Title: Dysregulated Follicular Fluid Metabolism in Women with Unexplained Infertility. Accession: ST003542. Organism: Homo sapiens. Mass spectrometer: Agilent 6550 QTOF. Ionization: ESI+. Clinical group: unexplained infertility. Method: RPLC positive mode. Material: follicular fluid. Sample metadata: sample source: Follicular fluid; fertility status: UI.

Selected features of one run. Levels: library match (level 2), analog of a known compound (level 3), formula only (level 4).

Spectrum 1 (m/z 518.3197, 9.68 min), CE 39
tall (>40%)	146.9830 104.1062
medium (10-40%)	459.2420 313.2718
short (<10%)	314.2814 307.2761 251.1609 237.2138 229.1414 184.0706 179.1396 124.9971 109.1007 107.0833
Lipid LPC 16:0 (C24H50NO7P, [M+Na]+); chains and positions are not fixed.
Assigned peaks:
313.2718 = C19H37O3+
251.1609 = C13H24NaO3+
229.1414 = C12H21O4+
179.1396 = C10H20NaO+
146.9830 = C4H4O4P+
109.1007 = C8H13+
104.1062 = C5H14NO+

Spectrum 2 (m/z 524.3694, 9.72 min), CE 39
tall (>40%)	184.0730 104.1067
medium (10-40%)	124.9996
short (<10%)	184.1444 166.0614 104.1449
LPC 18:0, C26H54NO7P, [M+H]+; lysophosphatidylcholine by its class-specific fragments.
Assigned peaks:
184.0730 = C5H15NO4P+
166.0614 = C5H13NO3P+
124.9996 = C2H6O4P+
104.1067 = C5H14NO+

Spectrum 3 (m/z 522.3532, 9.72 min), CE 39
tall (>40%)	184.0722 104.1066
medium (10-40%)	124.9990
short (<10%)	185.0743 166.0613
Level 3: LPC 18:1 | C26H52NO7P | [M+H]+.
Assigned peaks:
184.0722 = C5H15NO4P+
166.0613 = C5H13NO3P+
124.9990 = C2H6O4P+
104.1066 = C5H14NO+

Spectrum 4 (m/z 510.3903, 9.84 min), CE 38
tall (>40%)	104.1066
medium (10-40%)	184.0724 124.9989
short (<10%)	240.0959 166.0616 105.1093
LPC O-18:0, C26H56NO6P, [M+H]+ (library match). The spectrum gives chain length, not branching or attachment site.
Assigned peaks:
184.0724 = C5H15NO4P+
124.9989 = C2H6O4P+
104.1066 = C5H14NO+

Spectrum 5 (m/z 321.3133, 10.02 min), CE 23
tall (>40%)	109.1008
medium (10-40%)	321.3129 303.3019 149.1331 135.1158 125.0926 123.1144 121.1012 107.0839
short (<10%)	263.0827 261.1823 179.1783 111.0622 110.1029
Composition C22H41O+; not identified further.
Assigned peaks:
321.3129 = C22H41O+ (precursor)
303.3019 = C22H39+ (H2O lost)
179.1783 = C13H23+
135.1158 = C10H15+
121.1012 = C9H13+
109.1008 = C8H13+

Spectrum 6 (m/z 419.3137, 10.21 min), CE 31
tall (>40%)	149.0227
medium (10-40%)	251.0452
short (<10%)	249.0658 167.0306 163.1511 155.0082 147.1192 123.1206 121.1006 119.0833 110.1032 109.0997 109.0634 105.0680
Composition C26H43O4+; not identified further.
Assigned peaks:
149.0227 = C8H5O3+
121.1006 = C9H13+
109.0997 = C8H13+
109.0634 = C7H9O+

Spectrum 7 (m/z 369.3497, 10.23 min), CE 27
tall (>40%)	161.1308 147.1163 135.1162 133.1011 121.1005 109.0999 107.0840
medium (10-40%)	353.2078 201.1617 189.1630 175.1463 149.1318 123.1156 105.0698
Composition C27H45+; not identified further.
Assigned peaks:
201.1617 = C15H21+
189.1630 = C14H21+
175.1463 = C13H19+
161.1308 = C12H17+
149.1318 = C11H17+
147.1163 = C11H15+
135.1162 = C10H15+
133.1011 = C10H13+
123.1156 = C9H15+
121.1005 = C9H13+
109.0999 = C8H13+
107.0840 = C8H11+
105.0698 = C8H9+

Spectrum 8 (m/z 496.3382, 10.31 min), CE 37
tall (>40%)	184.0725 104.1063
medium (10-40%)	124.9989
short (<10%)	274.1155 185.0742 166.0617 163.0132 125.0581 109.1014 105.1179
lysophosphatidylcholine; LPC 16:0; C24H50NO7P; [M+H]+.
Assigned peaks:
184.0725 = C5H15NO4P+
166.0617 = C5H13NO3P+
124.9989 = C2H6O4P+
109.1014 = C8H13+
104.1063 = C5H14NO+
